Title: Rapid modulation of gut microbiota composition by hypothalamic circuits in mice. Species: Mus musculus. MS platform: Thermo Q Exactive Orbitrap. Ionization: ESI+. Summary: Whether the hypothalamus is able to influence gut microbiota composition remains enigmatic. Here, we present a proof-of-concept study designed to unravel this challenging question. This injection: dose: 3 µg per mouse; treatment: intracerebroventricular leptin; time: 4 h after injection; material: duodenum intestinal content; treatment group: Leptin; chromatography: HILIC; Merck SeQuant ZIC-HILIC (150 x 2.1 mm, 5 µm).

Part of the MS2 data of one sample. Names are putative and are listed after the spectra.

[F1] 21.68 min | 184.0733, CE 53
strong:
184.0738 [precursor] 125.0001 [C2H6O4P+ (C3H9N lost)] 98.9843 [H4O4P+ (C5H11N lost)] 86.0965 [C5H12N+ (H3PO4 lost)] 71.0730
weak:
96.1118 92.0026 60.0809 [C3H10N+ protonated trimethylamine]
[F2] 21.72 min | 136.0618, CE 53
strong:
136.0619 [precursor] 119.0358 [C5H3N4+ (NH3 lost)]
weak:
95.0684 94.0401 [C4H4N3+ (CH2N2 lost)] 92.0246 [C4H2N3+ (CH4N2 lost)] 92.0038 91.0546 57.9485 50.9894
[F3] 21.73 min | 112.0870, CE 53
strong:
112.0870 [precursor] 96.0444 95.0605 [C5H7N2+ (NH3 lost)] 70.0653 [C4H8N+ (CH2N2 lost)] 68.0496 [C4H6N+ (CH4N2 lost)]
weak:
95.0239 78.0339 57.0866
[F4] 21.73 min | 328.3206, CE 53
strong:
328.3217 [precursor] 283.2632 [C18H35O2+ (C2H7N lost)] 90.0915 [C4H12NO+] 72.0809 [C4H10N+]
weak:
270.9248 235.7597 187.9505 135.8981 122.1580 92.0007 81.1088 71.0857 [C5H11+] 70.0652 [C4H8N+] 65.9033 57.0703 [C4H9+]
[F5] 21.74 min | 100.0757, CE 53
strong:
87.0680 72.0443 [C3H6NO+ (C2H4 lost)] 61.0400 61.0287
weak:
92.0021 84.1001 74.0967 58.0655 [C3H8N+ (C2H2O lost)] 56.0499 [C3H6N+ (C2H4O lost)]
[F6] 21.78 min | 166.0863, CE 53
strong:
120.0809 [C8H10N+ phenylalanine immonium] 103.0544 [C8H7+ (CH5NO2 lost)]
weak:
166.0861 [precursor] 95.0490 [C6H7O+ (C3H5NO lost)] 91.0542 [C7H7+ benzyl/tropylium] 79.0542 [C6H7+ from *c1ccccc1]
[F7] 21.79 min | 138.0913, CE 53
strong:
138.0913 [precursor] 121.0652 [C8H9O+ (NH3 lost)] 107.0604 103.0541 [C8H7+ (H2O + NH3 lost)] 95.0495 [C6H7O+ (C2H5N lost)] 91.0539 [C7H7+ (CH5NO lost)] 88.0797 79.9799 72.9136
[F8] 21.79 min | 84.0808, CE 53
strong:
84.0808 [precursor] 56.0498 [C3H6N+ (C2H4 lost)]
weak:
63.9964
[F9] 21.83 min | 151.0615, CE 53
strong:
151.0616 [precursor]
weak:
133.0511 [C6H5N4+ (H2O lost)] 128.0447 124.0504 [C5H6N3O+ (HCN lost)] 113.9639 110.0600 110.0349 [C4H4N3O+ (C2H3N lost)] 108.0557 [C5H6N3+ (HNCO lost)] 106.0402 [C5H4N3+ (CH3NO lost)] 99.9923 96.0555 [C4H6N3+ (C2HNO lost)] 94.0401 [C4H4N3+ (C2H3NO lost)] 82.0400 [C3H4N3+ (C3H3NO lost)] 81.0448 [C4H5N2+ (C2H2N2O lost)] 79.0291 [C4H3N2+ (C2H4N2O lost)] 72.9373 69.0448 [C3H5N2+ (C3H2N2O lost)] 67.0291 [C3H3N2+ (C3H4N2O lost)] 55.0295 [C2H3N2+ (C4H4N2O lost)]
[F10] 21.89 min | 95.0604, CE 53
strong:
54.0343 [C3H4N+ (C2H3N lost)]
[F11] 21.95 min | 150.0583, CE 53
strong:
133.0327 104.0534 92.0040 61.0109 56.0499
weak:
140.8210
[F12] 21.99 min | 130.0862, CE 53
strong:
130.0867 [precursor] 88.0394 [C3H6NO2+ (C3H6 lost)] 84.0809 [C5H10N+ (CH2O2 lost)] 74.0966 [C4H12N+ (C2O2 lost)] 71.0129 [C3H3O2+ (C3H9N lost)] 70.0653 [C4H8N+ (C2H4O2 lost)] 57.0703 [C4H9+ (C2H3NO2 lost)]
weak:
121.9254 89.9649 85.0399 84.0449 [C4H6NO+ (C2H6O lost)] 81.9730 56.0497 [C3H6N+ (C3H6O2 lost)]

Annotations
F1 (184.0733): C5H15NO4P, seen as [M]+; assigned to Phosphocholine, C[N+](C)(C)CCOP(=O)([O-])O.
Candidates for C5H14NO4P [M]+, with the chance of each: Phosphocholine, C[N+](C)(C)CCOP(=O)([O-])O: 0.95; not listed: 0.05
F2 (136.0618): Ion formula C5H6N5+; adduct and structure open.
F3 (112.0870): Ion formula C5H10N3+; adduct and structure open. May be an in-source fragment.
F4 (328.3206): Ion C20H42NO2+, likely [M+H]+ of C20H41NO2; structure open.
Candidates for C20H41NO2 [M+H]+, with the chance of each: 2-(dimethylamino)ethyl hexadecanoate, CCCCCCCCCCCCCCCC(=O)OCCN(C)C: 0.16; 1-(dimethylamino)ethyl hexadecanoate, CCCCCCCCCCCCCCCC(=O)OC(C)N(C)C: 0.09; not listed: 0.75
F5 (100.0757): Ion formula C5H10NO+; adduct and structure open.
F6 (166.0863): [M+H]+ of Phenylalanine (C9H11NO2); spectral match. NC(Cc1ccccc1)C(=O)O
F7 (138.0913): Ion formula C8H12NO+; adduct and structure open.
F8 (84.0808): Ion formula C5H10N+; adduct and structure open. May be an in-source fragment.
F9 (151.0615): Ion formula C6H7N4O+; adduct and structure open.
F10 (95.0604): Ion formula C5H7N2+; adduct and structure open. May be an in-source fragment.
F11 (150.0583): No annotation.
F12 (130.0862): Ion C6H12NO2+, likely [M+H]+ of C6H11NO2; structure open.
Candidates for C6H11NO2 [M+H]+, with the chance of each: Pipecolic acid, O=C(O)C1CCCCN1: 0.33; 2-iminohexanoic acid, CCCCC(=N)C(=O)O: 0.04; not listed: 0.63
